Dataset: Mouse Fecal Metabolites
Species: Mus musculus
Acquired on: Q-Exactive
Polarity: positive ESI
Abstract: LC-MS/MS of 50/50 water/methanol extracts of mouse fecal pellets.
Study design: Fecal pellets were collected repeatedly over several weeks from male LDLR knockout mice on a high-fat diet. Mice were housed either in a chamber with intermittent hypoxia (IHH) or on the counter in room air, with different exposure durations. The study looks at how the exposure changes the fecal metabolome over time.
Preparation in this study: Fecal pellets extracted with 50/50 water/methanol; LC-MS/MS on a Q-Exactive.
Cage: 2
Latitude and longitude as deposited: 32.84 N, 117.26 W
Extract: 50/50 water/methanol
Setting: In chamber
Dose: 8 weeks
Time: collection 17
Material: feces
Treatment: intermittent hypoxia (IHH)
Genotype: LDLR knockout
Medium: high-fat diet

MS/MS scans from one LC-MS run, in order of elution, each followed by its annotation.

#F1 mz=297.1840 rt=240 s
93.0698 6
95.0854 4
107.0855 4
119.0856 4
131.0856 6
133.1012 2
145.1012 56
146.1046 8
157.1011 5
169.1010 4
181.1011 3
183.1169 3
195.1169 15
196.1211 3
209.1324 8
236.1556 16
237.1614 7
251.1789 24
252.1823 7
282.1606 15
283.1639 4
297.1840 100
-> Ion formula C20H25O2+; adduct and structure open. Confidence 1.00.
Annotated peaks: 297.1840 = precursor | 282.1606 = C19H22O2+• | 251.1789 = C19H23+ (CH2O2 lost) | 236.1556 = C18H20+• | 209.1324 = C16H17+ (C4H8O2 lost) | 195.1169 = C15H15+ | 183.1169 = C14H15+ | 181.1011 = C14H13+ | 169.1010 = C13H13+ | 157.1011 = C12H13+ | 145.1012 = C11H13+ | 133.1012 = C10H13+ | 131.0856 = C10H11+ | 119.0856 = C9H11+ | 107.0855 = C8H11+ | 95.0854 = C7H11+ | 93.0698 = C7H9+

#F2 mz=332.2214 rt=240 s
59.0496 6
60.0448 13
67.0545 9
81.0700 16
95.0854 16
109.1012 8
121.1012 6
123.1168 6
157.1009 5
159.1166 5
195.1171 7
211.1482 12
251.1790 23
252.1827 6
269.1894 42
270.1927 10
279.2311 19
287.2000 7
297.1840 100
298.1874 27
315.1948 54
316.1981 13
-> Ion C20H30NO3+, likely [M+NH4]+ of C20H26O3; structure open. Confidence 0.92.
Annotated peaks: 315.1948 = C20H27O3+ (NH3 lost) | 297.1840 = C20H25O2+ (H2O + NH3 lost) | 287.2000 = C19H27O2+ (CH3NO lost) | 269.1894 = C19H25O+ (CH5NO2 lost) | 251.1790 = C19H23+ (CH7NO3 lost) | 211.1482 = C16H19+ | 159.1166 = C12H15+ | 157.1009 = C12H13+ | 123.1168 = C9H15+ | 121.1012 = C9H13+ | 109.1012 = C8H13+ | 95.0854 = C7H11+ | 81.0700 = C6H9+ | 67.0545 = C5H7+ | 59.0496 = C3H7O+

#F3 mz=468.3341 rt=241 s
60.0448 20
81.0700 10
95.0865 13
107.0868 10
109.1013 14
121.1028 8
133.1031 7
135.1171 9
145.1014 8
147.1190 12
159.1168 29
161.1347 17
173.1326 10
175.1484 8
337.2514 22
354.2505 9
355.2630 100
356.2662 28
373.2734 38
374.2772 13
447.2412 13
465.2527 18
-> Ion C26H46NO6+, likely [M+NH4]+ of C26H42O6; structure open. Likely class: Steroids and steroid derivatives. Confidence 0.92.
Annotated peaks: 373.2734 = C24H37O3+ (C2H9NO3 lost) | 355.2630 = C24H35O2+ | 337.2514 = C24H33O+ | 175.1484 = C13H19+ | 173.1326 = C13H17+ | 159.1168 = C12H15+ | 145.1014 = C11H13+ | 135.1171 = C10H15+ | 109.1013 = C8H13+ | 107.0868 = C8H11+ | 95.0865 = C7H11+ | 81.0700 = C6H9+

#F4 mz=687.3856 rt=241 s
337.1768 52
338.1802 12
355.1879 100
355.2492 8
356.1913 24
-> Ion formula C40H56NaO8+; adduct and structure open. Confidence 0.96.
Annotated peaks: 355.2492 = C20H35O5+ | 337.1768 = C20H26NaO3+

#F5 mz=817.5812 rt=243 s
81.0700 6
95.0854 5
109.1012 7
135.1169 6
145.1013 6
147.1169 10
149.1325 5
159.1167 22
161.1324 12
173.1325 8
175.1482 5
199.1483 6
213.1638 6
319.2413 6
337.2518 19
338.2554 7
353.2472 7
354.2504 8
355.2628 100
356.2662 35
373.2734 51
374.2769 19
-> Ion formula C48H81O10+; adduct and structure open. Confidence 1.00.
Ranked candidates for C24H40O5 [2M+H]+: Muricholic acid, CC(CCC(=O)O)C1CCC2C3C(O)C(O)C4CC(O)CCC4(C)C3CCC12C, p=0.30 | not listed, p=0.70
Annotated peaks: 373.2734 = C24H37O3+ | 355.2628 = C24H35O2+ | 353.2472 = C24H33O2+ | 337.2518 = C24H33O+ | 319.2413 = C24H31+ | 213.1638 = C16H21+ | 199.1483 = C15H19+ | 175.1482 = C13H19+ | 173.1325 = C13H17+ | 161.1324 = C12H17+ | 159.1167 = C12H15+ | 149.1325 = C11H17+ | 147.1169 = C11H15+ | 145.1013 = C11H13+ | 135.1169 = C10H15+ | 109.1012 = C8H13+ | 95.0854 = C7H11+ | 81.0700 = C6H9+

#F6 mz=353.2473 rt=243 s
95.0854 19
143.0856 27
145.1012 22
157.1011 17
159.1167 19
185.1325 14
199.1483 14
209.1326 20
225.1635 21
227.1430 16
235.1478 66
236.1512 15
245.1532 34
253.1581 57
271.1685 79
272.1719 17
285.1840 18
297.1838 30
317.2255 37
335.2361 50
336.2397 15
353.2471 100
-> Ion formula C24H33O2+; adduct and structure open. Likely class: Steroids and steroid derivatives. Confidence 0.99.
Annotated peaks: 353.2471 = precursor | 335.2361 = C24H31O+ (H2O lost) | 317.2255 = C24H29+ (2 H2O lost) | 297.1838 = C20H25O2+ (C4H8 lost) | 285.1840 = C19H25O2+ (C5H8 lost) | 271.1685 = C18H23O2+ (C6H10 lost) | 253.1581 = C18H21O+ | 245.1532 = C16H21O2+ | 235.1478 = C18H19+ | 227.1430 = C16H19O+ | 225.1635 = C17H21+ | 209.1326 = C16H17+ | 199.1483 = C15H19+ | 185.1325 = C14H17+ | 159.1167 = C12H15+ | 157.1011 = C12H13+ | 145.1012 = C11H13+ | 143.0856 = C11H11+ | 95.0854 = C7H11+

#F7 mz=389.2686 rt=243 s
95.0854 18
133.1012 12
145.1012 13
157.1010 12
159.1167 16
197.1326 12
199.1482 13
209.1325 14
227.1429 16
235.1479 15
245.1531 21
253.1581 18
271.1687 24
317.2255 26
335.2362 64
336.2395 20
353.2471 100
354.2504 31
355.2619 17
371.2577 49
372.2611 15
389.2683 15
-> Ion formula C24H37O4+; adduct and structure open. Likely class: Steroids and steroid derivatives. Confidence 1.00.
Annotated peaks: 389.2683 = precursor | 371.2577 = C24H35O3+ (H2O lost) | 353.2471 = C24H33O2+ (2 H2O lost) | 335.2362 = C24H31O+ (3 H2O lost) | 317.2255 = C24H29+ (H8O4 lost) | 271.1687 = C18H23O2+ | 245.1531 = C16H21O2+ | 227.1429 = C16H19O+ | 209.1325 = C16H17+ | 199.1482 = C15H19+ | 197.1326 = C15H17+ | 159.1167 = C12H15+ | 157.1010 = C12H13+ | 145.1012 = C11H13+ | 133.1012 = C10H13+ | 95.0854 = C7H11+

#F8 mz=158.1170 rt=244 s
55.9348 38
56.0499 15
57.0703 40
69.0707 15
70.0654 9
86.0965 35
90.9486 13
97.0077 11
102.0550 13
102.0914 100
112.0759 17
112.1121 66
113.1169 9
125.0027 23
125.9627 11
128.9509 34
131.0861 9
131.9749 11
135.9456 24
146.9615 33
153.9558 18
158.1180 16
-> Ion formula C8H16NO2+; adduct and structure open. Confidence 0.97.
Annotated peaks: 158.1180 = precursor | 112.1121 = C7H14N+ (CH2O2 lost) | 112.0759 = C6H10NO+ (C2H6O lost) | 102.0914 = C5H12NO+ (C3H4O lost) | 102.0550 = C4H8NO2+ (C4H8 lost) | 86.0965 = C5H12N+ (C3H4O2 lost) | 70.0654 = C4H8N+ (C4H8O2 lost) | 69.0707 = C5H9+ (C3H7NO2 lost) | 57.0703 = C4H9+ | 56.0499 = C3H6N+

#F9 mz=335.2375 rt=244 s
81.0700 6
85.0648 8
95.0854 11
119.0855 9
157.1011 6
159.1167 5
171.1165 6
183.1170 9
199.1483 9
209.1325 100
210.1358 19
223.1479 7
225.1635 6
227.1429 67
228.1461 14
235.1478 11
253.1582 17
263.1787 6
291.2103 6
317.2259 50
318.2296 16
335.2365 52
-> Tentative composition C24H31O+. Confidence 0.85.
Annotated peaks: 335.2365 = precursor | 317.2259 = C24H29+ (H2O lost) | 291.2103 = C22H27+ (C2H4O lost) | 263.1787 = C20H23+ (C4H8O lost) | 253.1582 = C18H21O+ (C6H10 lost) | 235.1478 = C18H19+ | 227.1429 = C16H19O+ | 225.1635 = C17H21+ | 223.1479 = C17H19+ | 209.1325 = C16H17+ | 199.1483 = C15H19+ | 183.1170 = C14H15+ | 171.1165 = C13H15+ | 159.1167 = C12H15+ | 157.1011 = C12H13+ | 119.0855 = C9H11+ | 95.0854 = C7H11+ | 85.0648 = C5H9O+ | 81.0700 = C6H9+

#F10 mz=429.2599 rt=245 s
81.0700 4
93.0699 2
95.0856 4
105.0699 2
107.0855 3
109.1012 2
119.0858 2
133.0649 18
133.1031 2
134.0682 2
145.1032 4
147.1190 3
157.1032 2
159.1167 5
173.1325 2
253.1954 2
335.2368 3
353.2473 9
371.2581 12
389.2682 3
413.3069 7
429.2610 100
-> Ion C24H38NaO5+, likely [M+Na]+ of C24H38O5; structure open. Confidence 0.99.
Ranked candidates for C24H38O5 [M+Na]+: 3alpha,6beta,7beta-Trihydroxy-5beta-chol-22-en-24-oic Acid, CC(C=CC(=O)O)C1CCC2C3C(O)C(O)C4CC(O)CCC4(C)C3CCC12C, p=0.09 | 7-Ketodeoxycholic acid, CC(CCC(=O)O)C1CCC2C3C(=O)CC4CC(O)CCC4(C)C3CC(O)C12C, p=0.09 | not listed, p=0.82
Annotated peaks: 429.2610 = precursor | 253.1954 = C19H25+ | 173.1325 = C13H17+ | 159.1167 = C12H15+ | 133.0649 = C9H9O+ | 119.0858 = C9H11+ | 109.1012 = C8H13+ | 107.0855 = C8H11+ | 105.0699 = C8H9+ | 95.0856 = C7H11+ | 93.0699 = C7H9+ | 81.0700 = C6H9+

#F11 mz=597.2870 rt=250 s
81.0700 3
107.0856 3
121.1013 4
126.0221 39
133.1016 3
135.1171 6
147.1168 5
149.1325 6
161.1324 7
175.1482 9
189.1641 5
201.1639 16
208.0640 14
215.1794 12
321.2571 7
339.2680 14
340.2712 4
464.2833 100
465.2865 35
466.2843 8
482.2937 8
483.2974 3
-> [M+NH4]+ of C26H45NO9S2: Taurochenodeoxycholic acid 3-sulfate, CC(CCC(=O)NCCS(=O)(=O)O)C1CCC2C3C(O)CC4CC(OS(=O)(=O)O)CCC4(C)C3CCC12C, or an isomer much like it. Likely class: Steroids and steroid derivatives. Confidence 0.91.
Ranked candidates for C26H45NO9S2 [M+NH4]+: Taurochenodeoxycholic acid 3-sulfate, CC(CCC(=O)NCCS(=O)(=O)O)C1CCC2C3C(O)CC4CC(OS(=O)(=O)O)CCC4(C)C3CCC12C, p=0.38 | Taurochenodeoxycholic acid 7-sulfate, CC(CCC(=O)NCCS(=O)(=O)O)C1CCC2C3C(OS(=O)(=O)O)CC4CC(O)CCC4(C)C3CCC12C, p=0.12 | taurodeoxycholic acid 3-sulfate, CC(CCC(=O)NCCS(=O)(=O)O)C1CCC2C3CCC4CC(OS(=O)(=O)O)CCC4(C)C3CC(O)C12C, p=0.09 | not listed, p=0.41
Annotated peaks: 482.2937 = C23H48NO5S2+ | 466.2843 = C22H44NO7S+ | 339.2680 = C24H35O+ | 215.1794 = C16H23+ | 208.0640 = C7H14NO4S+ | 201.1639 = C15H21+ | 189.1641 = C14H21+ | 175.1482 = C13H19+ | 161.1324 = C12H17+ | 149.1325 = C11H17+ | 147.1168 = C11H15+ | 135.1171 = C10H15+ | 126.0221 = C2H8NO3S+

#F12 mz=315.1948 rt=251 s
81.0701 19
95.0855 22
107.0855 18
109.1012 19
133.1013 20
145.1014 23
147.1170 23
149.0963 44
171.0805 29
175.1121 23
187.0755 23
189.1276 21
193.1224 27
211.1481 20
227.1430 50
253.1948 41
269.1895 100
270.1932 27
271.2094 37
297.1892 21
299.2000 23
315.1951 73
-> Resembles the [M+H-H2O]+ spectrum of 7-hydroxy-1,4a-dimethyl-9-oxo-7-propan-2-yl-2,3,4,4b,5,6,10,10a-octahydrophenanthrene-1-carboxylic acid (CC(C)C1(O)C=C2C(=O)CC3C(C)(C(=O)O)CCCC3(C)C2CC1, m/z 317.2111); the precursor differs by -H2. That gives C20H27O3+. The link is tentative.
Annotated peaks: 315.1951 = precursor | 269.1895 = C19H25O+ (CH2O2 lost) | 253.1948 = C19H25+ (CH2O3 lost) | 227.1430 = C16H19O+ (C4H8O2 lost) | 211.1481 = C16H19+ | 189.1276 = C13H17O+ | 175.1121 = C12H15O+ | 149.0963 = C10H13O+ | 147.1170 = C11H15+ | 145.1014 = C11H13+ | 133.1013 = C10H13+ | 109.1012 = C8H13+ | 107.0855 = C8H11+ | 95.0855 = C7H11+ | 81.0701 = C6H9+

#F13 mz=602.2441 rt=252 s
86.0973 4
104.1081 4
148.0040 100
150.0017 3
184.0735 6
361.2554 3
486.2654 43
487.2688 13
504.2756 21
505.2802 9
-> C26H45NO9S2, [M+Na]+, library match (level 2). SMILES CC(CCC(=O)NCCS(=O)(=O)O)C1CCC2C3CCC4CC(OS(=O)(=O)O)CCC4(C)C3CC(O)C12C Ambiguous: CC(CCC(=O)NCCS(=O)(=O)O)C1CCC2C3C(O)CC4CC(OS(=O)(=O)O)CCC4(C)C3CCC12C fits too.
Annotated peaks: 504.2756 = C26H43NNaO5S+ (H2O4S lost)

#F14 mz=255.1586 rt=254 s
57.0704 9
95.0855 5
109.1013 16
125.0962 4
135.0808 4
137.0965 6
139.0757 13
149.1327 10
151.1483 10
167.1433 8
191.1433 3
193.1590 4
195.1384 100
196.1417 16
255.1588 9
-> Ion formula C14H23O4+; adduct and structure open. Confidence 0.99.
Annotated peaks: 255.1588 = precursor | 195.1384 = C12H19O2+ (C2H4O2 lost) | 167.1433 = C11H19O+ (C3H4O3 lost) | 151.1483 = C11H19+ | 149.1327 = C11H17+ | 139.0757 = C8H11O2+ | 137.0965 = C9H13O+ | 109.1013 = C8H13+ | 95.0855 = C7H11+ | 57.0704 = C4H9+

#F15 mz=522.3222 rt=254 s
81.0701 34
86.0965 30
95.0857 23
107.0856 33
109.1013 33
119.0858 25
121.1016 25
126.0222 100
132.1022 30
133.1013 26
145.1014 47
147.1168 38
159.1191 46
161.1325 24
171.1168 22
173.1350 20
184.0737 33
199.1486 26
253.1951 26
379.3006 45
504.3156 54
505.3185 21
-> Level 4: C29H48NO5S+.
Annotated peaks: 504.3156 = C29H46NO4S+ (H2O lost) | 253.1951 = C19H25+ | 199.1486 = C15H19+ | 184.0737 = C9H12O4+• | 173.1350 = C10H21S+ | 171.1168 = C13H15+ | 161.1325 = C12H17+ | 159.1191 = C9H19S+ | 147.1168 = C11H15+ | 145.1014 = C11H13+ | 133.1013 = C10H13+ | 132.1022 = C6H14NO2+ | 126.0222 = C2H8NO3S+ | 121.1016 = C9H13+ | 119.0858 = C9H11+ | 109.1013 = C8H13+ | 107.0856 = C8H11+ | 95.0857 = C7H11+ | 86.0965 = C5H12N+ | 81.0701 = C6H9+

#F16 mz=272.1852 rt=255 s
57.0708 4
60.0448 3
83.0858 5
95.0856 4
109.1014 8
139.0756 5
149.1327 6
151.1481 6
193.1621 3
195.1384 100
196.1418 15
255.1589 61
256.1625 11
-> Ion formula C14H26NO4+; adduct and structure open. Confidence 1.00.
Annotated peaks: 255.1589 = C14H23O4+ (NH3 lost) | 195.1384 = C12H19O2+ (C2H7NO2 lost) | 151.1481 = C11H19+ | 149.1327 = C11H17+ | 139.0756 = C8H11O2+ | 109.1014 = C8H13+ | 95.0856 = C7H11+ | 83.0858 = C6H11+ | 57.0708 = C4H9+

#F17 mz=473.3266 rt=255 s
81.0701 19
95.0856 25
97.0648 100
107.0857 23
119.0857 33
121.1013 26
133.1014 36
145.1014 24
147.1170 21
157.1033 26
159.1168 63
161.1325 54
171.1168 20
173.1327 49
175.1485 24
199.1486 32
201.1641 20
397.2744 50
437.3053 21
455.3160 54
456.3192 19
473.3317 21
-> Level 3: related to the [M+H-H2O]+ ion of Asiatic Acid, CC1CCC2(C(=O)O)CCC3(C)C(=CCC4C5(C)CC(O)C(O)C(C)(CO)C5CCC43C)C2C1C, with +O -CH2 (+1.9793 Da). Ion formula C29H45O5+. Treat the relationship as a lead only.
Annotated peaks: 473.3317 = precursor | 455.3160 = C29H43O4+ (H2O lost) | 437.3053 = C29H41O3+ (2 H2O lost) | 201.1641 = C15H21+ | 199.1486 = C15H19+ | 175.1485 = C13H19+ | 173.1327 = C13H17+ | 171.1168 = C13H15+ | 161.1325 = C12H17+ | 159.1168 = C12H15+ | 147.1170 = C11H15+ | 145.1014 = C11H13+ | 133.1014 = C10H13+ | 121.1013 = C9H13+ | 119.0857 = C9H11+ | 107.0857 = C8H11+ | 97.0648 = C6H9O+ | 95.0856 = C7H11+ | 81.0701 = C6H9+

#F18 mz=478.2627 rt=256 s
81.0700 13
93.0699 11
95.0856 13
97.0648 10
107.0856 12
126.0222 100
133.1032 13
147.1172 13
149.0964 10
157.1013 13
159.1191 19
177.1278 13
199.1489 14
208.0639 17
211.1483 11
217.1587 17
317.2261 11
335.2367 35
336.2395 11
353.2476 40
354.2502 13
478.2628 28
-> Level 3: related to the [M+H-2H2O]+ ion of taurohyocholic acid, CC(CCC(=O)NCCS(=O)(=O)O)C1CCC2C3C(O)C(O)C4CC(O)CCC4(C)C3CCC12C, with -H2 (-2.0157 Da). That gives C26H40NO5S+. Treat the relationship as a lead only.
Annotated peaks: 478.2628 = precursor | 353.2476 = C24H33O2+ | 335.2367 = C24H31O+ | 317.2261 = C24H29+ | 211.1483 = C16H19+ | 208.0639 = C7H14NO4S+ | 199.1489 = C15H19+ | 177.1278 = C12H17O+ | 159.1191 = C9H19S+ | 157.1013 = C12H13+ | 147.1172 = C11H15+ | 126.0222 = C2H8NO3S+ | 107.0856 = C8H11+ | 95.0856 = C7H11+ | 93.0699 = C7H9+ | 81.0700 = C6H9+

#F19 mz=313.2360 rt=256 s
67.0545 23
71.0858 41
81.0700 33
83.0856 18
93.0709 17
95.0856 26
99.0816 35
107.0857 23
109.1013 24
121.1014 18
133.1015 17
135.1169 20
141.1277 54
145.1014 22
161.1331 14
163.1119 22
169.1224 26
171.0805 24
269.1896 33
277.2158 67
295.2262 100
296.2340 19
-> Ion formula C18H33O4+; adduct and structure open. Confidence 1.00.
Annotated peaks: 295.2262 = C18H31O3+ (H2O lost) | 277.2158 = C18H29O2+ (2 H2O lost) | 169.1224 = C10H17O2+ | 163.1119 = C11H15O+ | 161.1331 = C12H17+ | 145.1014 = C11H13+ | 141.1277 = C9H17O+ | 135.1169 = C10H15+ | 133.1015 = C10H13+ | 121.1014 = C9H13+ | 109.1013 = C8H13+ | 107.0857 = C8H11+ | 99.0816 = C6H11O+ | 95.0856 = C7H11+ | 93.0709 = C7H9+ | 83.0856 = C6H11+ | 81.0700 = C6H9+ | 71.0858 = C5H11+ | 67.0545 = C5H7+

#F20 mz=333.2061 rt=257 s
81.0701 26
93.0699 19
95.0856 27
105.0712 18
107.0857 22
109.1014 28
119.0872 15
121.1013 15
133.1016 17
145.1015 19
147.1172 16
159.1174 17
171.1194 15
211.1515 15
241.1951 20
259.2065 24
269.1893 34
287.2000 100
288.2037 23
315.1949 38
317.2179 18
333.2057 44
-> Ion C20H29O4+, likely [M+H]+ of C20H28O4; structure open. Confidence 0.94.
Annotated peaks: 333.2057 = precursor | 315.1949 = C20H27O3+ (H2O lost) | 287.2000 = C19H27O2+ (CH2O2 lost) | 269.1893 = C19H25O+ (CH2O2 + H2O lost) | 259.2065 = C18H27O+ (C2H2O3 lost) | 241.1951 = C18H25+ (C2H4O4 lost) | 159.1174 = C12H15+ | 147.1172 = C11H15+ | 145.1015 = C11H13+ | 133.1016 = C10H13+ | 121.1013 = C9H13+ | 109.1014 = C8H13+ | 107.0857 = C8H11+ | 105.0712 = C8H9+ | 95.0856 = C7H11+ | 93.0699 = C7H9+ | 81.0701 = C6H9+

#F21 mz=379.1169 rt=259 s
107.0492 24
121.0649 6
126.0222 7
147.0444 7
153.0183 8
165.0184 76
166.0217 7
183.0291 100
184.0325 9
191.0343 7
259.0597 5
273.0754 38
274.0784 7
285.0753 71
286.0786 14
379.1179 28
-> Ion C22H19O6+, likely [M+H]+ of C22H18O6; structure open. Likely class: Diarylheptanoids. Confidence 1.00.
Ranked candidates for C22H18O6 [M+H]+: Phelligrin A, O=C1CC(c2ccc(O)cc2)Oc2cc(O)c(Cc3ccccc3O)c(O)c21, p=0.13 | O=C1CC(c2ccc(O)cc2)Oc2c(Cc3ccccc3O)c(O)cc(O)c21 (in silico), p=0.04 | not listed, p=0.83
Annotated peaks: 379.1179 = precursor | 285.0753 = C16H13O5+ (C6H6O lost) | 273.0754 = C15H13O5+ | 259.0597 = C14H11O5+ | 191.0343 = C10H7O4+ | 183.0291 = C8H7O5+ | 165.0184 = C8H5O4+ | 153.0183 = C7H5O4+ | 147.0444 = C9H7O2+ | 121.0649 = C8H9O+ | 107.0492 = C7H7O+

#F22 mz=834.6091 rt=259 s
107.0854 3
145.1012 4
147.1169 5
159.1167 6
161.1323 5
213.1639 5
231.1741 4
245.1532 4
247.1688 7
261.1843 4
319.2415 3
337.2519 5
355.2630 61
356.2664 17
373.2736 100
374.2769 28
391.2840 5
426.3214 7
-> Tentative composition C48H84NO10+. Confidence 0.62.
Annotated peaks: 426.3214 = C24H44NO5+ | 391.2840 = C24H39O4+ | 373.2736 = C24H37O3+ | 355.2630 = C24H35O2+ | 337.2519 = C24H33O+ | 261.1843 = C17H25O2+ | 247.1688 = C16H23O2+ | 213.1639 = C16H21+ | 161.1323 = C12H17+ | 159.1167 = C12H15+ | 147.1169 = C11H15+

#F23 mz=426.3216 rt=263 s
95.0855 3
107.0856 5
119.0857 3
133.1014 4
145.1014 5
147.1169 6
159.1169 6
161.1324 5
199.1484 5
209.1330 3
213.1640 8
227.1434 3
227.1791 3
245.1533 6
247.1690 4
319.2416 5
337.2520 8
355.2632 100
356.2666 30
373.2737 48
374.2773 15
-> [M+NH4]+, C24H40O5, CC(CCC(=O)O)C1CCC2C3C(O)CC4CC(O)CCC4(C)C3CC(O)C12C, cholic acid [level 2].
Annotated peaks: 373.2737 = C24H37O3+ (2 H2O + NH3 lost) | 355.2632 = C24H35O2+ (H9NO3 lost) | 337.2520 = C24H33O+ (H11NO4 lost) | 227.1791 = C17H23+ | 227.1434 = C16H19O+ | 213.1640 = C16H21+ | 209.1330 = C16H17+ | 199.1484 = C15H19+ | 161.1324 = C12H17+ | 159.1169 = C12H15+ | 147.1169 = C11H15+ | 145.1014 = C11H13+ | 133.1014 = C10H13+ | 119.0857 = C9H11+ | 107.0856 = C8H11+ | 95.0855 = C7H11+

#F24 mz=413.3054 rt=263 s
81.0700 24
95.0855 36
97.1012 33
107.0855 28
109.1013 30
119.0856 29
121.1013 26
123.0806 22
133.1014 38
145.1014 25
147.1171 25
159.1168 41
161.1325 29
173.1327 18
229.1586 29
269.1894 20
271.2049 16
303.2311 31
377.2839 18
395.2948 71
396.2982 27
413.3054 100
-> Level 3: related to the [M+H-H2O]+ ion of 9-acetyl-17-hydroxy-10,14-dimethyl-20-oxahexacyclo[11.9.0.0<2,10>.0<4,9>.0<14, 19>.0<19,21>]docosane, CC(=O)C12CCCCC1CC1C3CC4OC45CC(O)CCC5(C)C3CCC12C, with +C2H4O (+44.0262 Da). That gives C27H41O3+. Treat the relationship as a lead only.
Annotated peaks: 413.3054 = precursor | 395.2948 = C27H39O2+ (H2O lost) | 377.2839 = C27H37O+ (2 H2O lost) | 271.2049 = C19H27O+ | 269.1894 = C19H25O+ | 229.1586 = C16H21O+ | 173.1327 = C13H17+ | 161.1325 = C12H17+ | 159.1168 = C12H15+ | 147.1171 = C11H15+ | 145.1014 = C11H13+ | 133.1014 = C10H13+ | 123.0806 = C8H11O+ | 121.1013 = C9H13+ | 119.0856 = C9H11+ | 109.1013 = C8H13+ | 107.0855 = C8H11+ | 95.0855 = C7H11+ | 81.0700 = C6H9+

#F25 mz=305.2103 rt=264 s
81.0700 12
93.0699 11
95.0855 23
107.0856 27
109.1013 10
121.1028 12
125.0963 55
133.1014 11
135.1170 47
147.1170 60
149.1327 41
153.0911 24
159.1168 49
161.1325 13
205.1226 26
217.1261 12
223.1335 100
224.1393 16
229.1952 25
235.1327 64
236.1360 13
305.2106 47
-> Ion formula C19H29O3+; adduct and structure open. Confidence 1.00.
Annotated peaks: 305.2106 = precursor | 235.1327 = C14H19O3+ (C5H10 lost) | 229.1952 = C17H25+ (C2H4O3 lost) | 223.1335 = C13H19O3+ (C6H10 lost) | 205.1226 = C13H17O2+ | 161.1325 = C12H17+ | 159.1168 = C12H15+ | 153.0911 = C9H13O2+ | 149.1327 = C11H17+ | 147.1170 = C11H15+ | 135.1170 = C10H15+ | 133.1014 = C10H13+ | 125.0963 = C8H13O+ | 109.1013 = C8H13+ | 107.0856 = C8H11+ | 95.0855 = C7H11+ | 93.0699 = C7H9+ | 81.0700 = C6H9+
